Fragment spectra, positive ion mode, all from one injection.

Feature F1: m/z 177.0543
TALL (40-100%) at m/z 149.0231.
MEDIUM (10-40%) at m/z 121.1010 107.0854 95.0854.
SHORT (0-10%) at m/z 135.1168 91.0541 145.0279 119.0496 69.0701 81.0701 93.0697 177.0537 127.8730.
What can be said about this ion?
Ion formula C10H9O3+; adduct and structure open. Retention 298 s.
Candidates for C10H10O4 [M+H-H2O]+, with the chance of each: Monoethyl phthalate, CCOC(=O)c1ccccc1C(=O)O: 19%; none of these: 81%
Annotated peaks: 177.0537: precursor; 149.0231: C8H5O3+ (loss of C2H4); 91.0541: C7H7+ (loss of C3H2O3)

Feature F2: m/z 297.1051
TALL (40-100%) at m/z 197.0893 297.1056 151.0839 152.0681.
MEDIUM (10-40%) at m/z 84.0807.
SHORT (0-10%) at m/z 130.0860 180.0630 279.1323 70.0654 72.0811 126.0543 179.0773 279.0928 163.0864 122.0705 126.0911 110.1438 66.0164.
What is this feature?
C11H18N2NaO6+; most likely C11H18N2O6 as [M+Na]+. No structure assigned. Likely class: Carboxylic acids and derivatives. Retention 24 s.
Annotated peaks: 297.1056: precursor; 197.0893: C7H14N2NaO3+; 180.0630: C7H11NNaO3+; 152.0681: C6H11NNaO2+; 151.0839: C6H12N2NaO+; 130.0860: C6H12NO2+; 84.0807: C5H10N+

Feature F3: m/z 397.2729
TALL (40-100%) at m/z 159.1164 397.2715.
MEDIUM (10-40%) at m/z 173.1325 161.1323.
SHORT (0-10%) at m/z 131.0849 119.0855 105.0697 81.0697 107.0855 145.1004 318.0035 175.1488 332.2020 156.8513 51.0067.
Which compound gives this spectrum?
Best ion formula, uncertain: C26H37O3+. Retention 289 s.
Annotated peaks: 397.2715: precursor; 175.1488: C13H19+; 173.1325: C13H17+; 161.1323: C12H17+; 159.1164: C12H15+; 145.1004: C11H13+; 131.0849: C10H11+; 119.0855: C9H11+; 107.0855: C8H11+; 105.0697: C8H9+; 81.0697: C6H9+

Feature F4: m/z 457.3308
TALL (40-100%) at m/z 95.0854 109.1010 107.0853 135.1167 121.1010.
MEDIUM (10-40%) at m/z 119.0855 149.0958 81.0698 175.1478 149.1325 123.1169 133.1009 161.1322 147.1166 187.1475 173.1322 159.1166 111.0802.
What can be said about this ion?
Ion formula C29H45O4+; adduct and structure open. Retention 371 s.
Annotated peaks: 187.1475: C14H19+; 175.1478: C13H19+; 173.1322: C13H17+; 161.1322: C12H17+; 159.1166: C12H15+; 149.1325: C11H17+; 149.0958: C10H13O+; 147.1166: C11H15+; 135.1167: C10H15+; 133.1009: C10H13+; 123.1169: C9H15+; 121.1010: C9H13+; 119.0855: C9H11+; 111.0802: C7H11O+; 109.1010: C8H13+; 107.0853: C8H11+; 95.0854: C7H11+; 81.0698: C6H9+

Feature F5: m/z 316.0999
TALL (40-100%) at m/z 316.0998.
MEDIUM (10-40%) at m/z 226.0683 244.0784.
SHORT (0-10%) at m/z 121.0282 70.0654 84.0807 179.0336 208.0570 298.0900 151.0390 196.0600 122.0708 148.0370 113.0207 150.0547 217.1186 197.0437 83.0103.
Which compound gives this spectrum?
C11H19NO8, [M+Na]+: N-Acetylmuramic Acid or an isomer (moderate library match). CC(=O)NC1C(O)OC(CO)C(O)C1OC(C)C(=O)O. (Organic oxygen compounds / Organooxygen compounds). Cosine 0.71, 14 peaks. Retention 22 s.
Annotated peaks: 316.0998: precursor; 298.0900: C11H17NNaO7+ (loss of H2O); 244.0784: C8H15NNaO6+ (loss of C3H4O2); 226.0683: C8H13NNaO5+ (loss of C3H6O3); 208.0570: C8H11NNaO4+; 148.0370: C6H7NNaO2+; 113.0207: C3H6NaO3+; 83.0103: C2H4NaO2+

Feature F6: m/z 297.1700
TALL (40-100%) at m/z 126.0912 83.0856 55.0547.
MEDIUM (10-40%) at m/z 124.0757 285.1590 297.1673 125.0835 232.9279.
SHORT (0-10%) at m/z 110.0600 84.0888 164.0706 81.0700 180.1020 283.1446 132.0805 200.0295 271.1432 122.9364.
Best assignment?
Formula only (level 4): C17H20N4O, [M+H]+. Retention 231 s.
Annotated peaks: 297.1673: precursor; 126.0912: C7H12NO+; 124.0757: C7H10NO+; 110.0600: C6H8NO+; 83.0856: C6H11+; 81.0700: C6H9+; 55.0547: C4H7+

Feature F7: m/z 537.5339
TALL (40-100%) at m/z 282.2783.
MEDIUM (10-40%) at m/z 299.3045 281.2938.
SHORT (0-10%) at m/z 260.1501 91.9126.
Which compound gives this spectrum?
C34H69N2O2+; most likely C34H68N2O2 as [M+H]+. No structure assigned. Likely class: Fatty Acyls. Retention 541 s.
Candidates for C34H68N2O2 [M+H]+, with the chance of each: N-[2-(hexadecanoylamino)ethyl]hexadecanamide, CCCCCCCCCCCCCCCC(=O)NCCNC(=O)CCCCCCCCCCCCCCC: 56%; none of these: 44%
Annotated peaks: 299.3045: C18H39N2O+; 282.2783: C18H36NO+; 281.2938: C18H37N2+

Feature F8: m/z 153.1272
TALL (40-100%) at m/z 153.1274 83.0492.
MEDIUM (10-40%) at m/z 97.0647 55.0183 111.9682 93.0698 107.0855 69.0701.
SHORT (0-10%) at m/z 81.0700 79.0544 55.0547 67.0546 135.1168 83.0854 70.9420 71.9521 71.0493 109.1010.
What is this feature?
Ion formula C10H17O+; adduct and structure open. Retention 213 s.
Annotated peaks: 153.1274: precursor; 135.1168: C10H15+ (loss of H2O); 109.1010: C8H13+ (loss of C2H4O); 107.0855: C8H11+ (loss of C2H6O); 97.0647: C6H9O+ (loss of C4H8); 93.0698: C7H9+ (loss of C3H8O); 83.0854: C6H11+ (loss of C4H6O); 83.0492: C5H7O+ (loss of C5H10); 81.0700: C6H9+ (loss of C4H8O); 79.0544: C6H7+ (loss of C4H10O); 71.0493: C4H7O+ (loss of C6H10); 69.0701: C5H9+ (loss of C5H8O); 67.0546: C5H7+ (loss of C5H10O); 55.0547: C4H7+ (loss of C6H10O); 55.0183: C3H3O+ (loss of C7H14)

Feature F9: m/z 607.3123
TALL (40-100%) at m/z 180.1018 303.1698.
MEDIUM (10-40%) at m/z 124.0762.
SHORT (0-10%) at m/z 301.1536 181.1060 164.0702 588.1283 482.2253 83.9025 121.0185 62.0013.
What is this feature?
Ion formula C33H43N4O7+; adduct and structure open. Likely class: Tetrapyrroles and derivatives. Retention 245 s.
Annotated peaks: 303.1698: C17H23N2O3+; 180.1018: C10H14NO2+; 124.0762: C7H10NO+

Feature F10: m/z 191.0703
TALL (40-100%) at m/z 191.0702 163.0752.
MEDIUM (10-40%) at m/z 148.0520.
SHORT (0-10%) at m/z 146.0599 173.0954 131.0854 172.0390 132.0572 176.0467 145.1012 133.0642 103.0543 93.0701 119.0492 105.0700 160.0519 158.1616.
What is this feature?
Ion formula C11H11O3+; adduct and structure open. Likely class: Cinnamic acids and derivatives. Retention 154 s.
Annotated peaks: 191.0702: precursor; 163.0752: C10H11O2+ (loss of CO); 148.0520: C9H8O2+•; 133.0642: C9H9O+ (loss of C2H2O2); 119.0492: C8H7O+ (loss of C3H4O2); 105.0700: C8H9+ (loss of C3H2O3); 103.0543: C8H7+ (loss of C3H4O3); 93.0701: C7H9+ (loss of C4H2O3)

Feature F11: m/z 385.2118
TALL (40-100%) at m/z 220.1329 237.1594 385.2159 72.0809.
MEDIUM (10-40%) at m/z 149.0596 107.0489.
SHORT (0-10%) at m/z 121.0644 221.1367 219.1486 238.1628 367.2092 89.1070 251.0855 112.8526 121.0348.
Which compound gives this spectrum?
Ion formula C22H29N2O4+; adduct and structure open. Retention 204 s.
Annotated peaks: 385.2159: precursor; 237.1594: C13H21N2O2+; 220.1329: C13H18NO2+; 219.1486: C13H19N2O+; 149.0596: C9H9O2+; 121.0644: C8H9O+; 107.0489: C7H7O+; 72.0809: C4H10N+

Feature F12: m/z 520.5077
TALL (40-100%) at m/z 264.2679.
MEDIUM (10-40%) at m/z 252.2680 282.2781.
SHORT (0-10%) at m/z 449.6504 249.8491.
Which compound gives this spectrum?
Head-group and chain ions give ceramide: Cer 18:1;O2/16:0, C34H67NO3, [M+H-H2O]+. Retention 634 s.
Annotated peaks: 282.2781: C18H36NO+; 264.2679: C18H34N+; 252.2680: C17H34N+

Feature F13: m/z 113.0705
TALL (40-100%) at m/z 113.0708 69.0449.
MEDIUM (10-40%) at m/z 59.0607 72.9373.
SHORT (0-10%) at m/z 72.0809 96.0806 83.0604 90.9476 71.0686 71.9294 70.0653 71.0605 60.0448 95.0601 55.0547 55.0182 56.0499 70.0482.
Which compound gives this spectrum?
C5H9N2O+; most likely C5H8N2O as [M+H]+. No structure assigned. Retention 708 s.
Candidates for C5H8N2O [M+H]+, with the chance of each: OCCn1ccnc1: 18%; none of these: 82%
Annotated peaks: 113.0708: precursor; 95.0601: C5H7N2+ (loss of H2O); 83.0604: C4H7N2+ (loss of CH2O); 71.0605: C3H7N2+ (loss of C2H2O); 70.0653: C4H8N+ (loss of HNCO); 69.0449: C3H5N2+ (loss of C2H4O); 60.0448: C2H6NO+ (loss of C3H3N); 59.0607: C2H7N2+ (loss of C3H2O); 55.0547: C4H7+ (loss of CH2N2O); 55.0182: C3H3O+ (loss of C2H6N2)

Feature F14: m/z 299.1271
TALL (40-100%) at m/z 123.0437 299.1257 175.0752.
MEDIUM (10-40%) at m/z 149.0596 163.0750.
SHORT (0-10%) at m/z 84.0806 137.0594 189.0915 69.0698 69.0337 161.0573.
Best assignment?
Ion formula C18H19O4+; adduct and structure open. Retention 152 s.
Annotated peaks: 299.1257: precursor; 189.0915: C12H13O2+; 175.0752: C11H11O2+; 163.0750: C10H11O2+; 149.0596: C9H9O2+; 137.0594: C8H9O2+; 123.0437: C7H7O2+; 69.0698: C5H9+; 69.0337: C4H5O+

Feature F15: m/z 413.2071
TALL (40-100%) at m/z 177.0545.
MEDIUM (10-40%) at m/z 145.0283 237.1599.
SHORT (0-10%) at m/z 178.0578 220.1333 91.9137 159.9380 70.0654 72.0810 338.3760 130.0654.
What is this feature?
C23H29N2O5+; most likely C23H28N2O5 as [M+H]+. No structure assigned. Likely class: Cinnamic acids and derivatives. Retention 214 s.
Candidates for C23H28N2O5 [M+H]+, with the chance of each: COc1cc(C=CC(=O)NCCCCNC(=O)CCc2ccc(O)cc2)ccc1O (in silico): 16%; COc1cc(C=CC(=O)N(CCCCN)C(=O)CCc2ccc(O)cc2)ccc1O (in silico): 4%; none of these: 80%
Annotated peaks: 237.1599: C13H21N2O2+; 220.1333: C13H18NO2+; 177.0545: C10H9O3+; 145.0283: C9H5O2+

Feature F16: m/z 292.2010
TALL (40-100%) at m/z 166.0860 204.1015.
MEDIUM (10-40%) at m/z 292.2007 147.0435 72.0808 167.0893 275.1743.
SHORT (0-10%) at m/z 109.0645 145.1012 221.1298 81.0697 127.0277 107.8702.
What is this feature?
Ion formula C16H26N3O2+; adduct and structure open. Retention 182 s.
Annotated peaks: 292.2007: precursor; 275.1743: C16H23N2O2+ (loss of NH3); 204.1015: C12H14NO2+ (loss of C4H12N2); 166.0860: C9H12NO2+; 147.0435: C9H7O2+; 109.0645: C7H9O+; 72.0808: C4H10N+

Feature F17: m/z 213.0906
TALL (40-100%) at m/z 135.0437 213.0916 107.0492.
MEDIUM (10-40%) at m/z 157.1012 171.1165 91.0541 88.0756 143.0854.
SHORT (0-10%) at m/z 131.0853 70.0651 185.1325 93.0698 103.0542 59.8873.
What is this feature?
Ion formula C14H13O2+; adduct and structure open. Retention 281 s.
Annotated peaks: 213.0916: precursor; 157.1012: C12H13+ (loss of C2O2); 143.0854: C11H11+ (loss of C3H2O2); 135.0437: C8H7O2+ (loss of C6H6); 131.0853: C10H11+ (loss of C4H2O2); 107.0492: C7H7O+; 103.0542: C8H7+; 93.0698: C7H9+; 91.0541: C7H7+

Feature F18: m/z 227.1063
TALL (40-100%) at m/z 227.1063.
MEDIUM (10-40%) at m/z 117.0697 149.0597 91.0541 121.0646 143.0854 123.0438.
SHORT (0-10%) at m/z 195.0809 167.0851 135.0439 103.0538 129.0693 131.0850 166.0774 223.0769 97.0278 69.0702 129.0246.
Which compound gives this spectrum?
Ion formula C15H15O2+; adduct and structure open. Retention 332 s.
Annotated peaks: 227.1063: precursor; 195.0809: C14H11O+ (loss of CH4O); 167.0851: C13H11+ (loss of C2H4O2); 149.0597: C9H9O2+ (loss of C6H6); 143.0854: C11H11+ (loss of C4H4O2); 135.0439: C8H7O2+ (loss of C7H8); 131.0850: C10H11+ (loss of C5H4O2); 129.0693: C10H9+ (loss of C5H6O2); 123.0438: C7H7O2+; 121.0646: C8H9O+; 117.0697: C9H9+; 103.0538: C8H7+; 97.0278: C5H5O2+; 91.0541: C7H7+; 69.0702: C5H9+

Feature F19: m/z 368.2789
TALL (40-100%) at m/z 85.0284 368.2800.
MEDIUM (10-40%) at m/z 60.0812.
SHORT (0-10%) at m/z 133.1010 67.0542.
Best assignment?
Ion formula C21H38NO4+; adduct and structure open. Likely class: Fatty Acyls. Retention 321 s.
Annotated peaks: 368.2800: precursor; 133.1010: C10H13+; 85.0284: C4H5O2+; 67.0542: C5H7+; 60.0812: C3H10N+

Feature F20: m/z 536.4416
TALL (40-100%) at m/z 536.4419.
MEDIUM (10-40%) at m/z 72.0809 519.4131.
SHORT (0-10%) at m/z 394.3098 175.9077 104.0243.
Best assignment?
Ion formula C31H58N3O4+; adduct and structure open. Retention 225 s.
Annotated peaks: 536.4419: precursor; 519.4131: C31H55N2O4+ (loss of NH3); 72.0809: C4H10N+

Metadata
Organism: Mus musculus
Mass spectrometer: Q Exactive
Preparation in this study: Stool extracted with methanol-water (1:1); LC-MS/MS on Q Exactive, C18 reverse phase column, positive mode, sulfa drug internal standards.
This injection: treatment: BBS (control); sleep: sleep deprivation; time: surgery; extract: methanol-water (1:1); latitude and longitude as deposited: 42.06 N, 87.67 W; strain: C57BL/6N; material: stool; method: C18 reverse phase, positive mode, Q Exactive
Project: ONR Primary - Stool
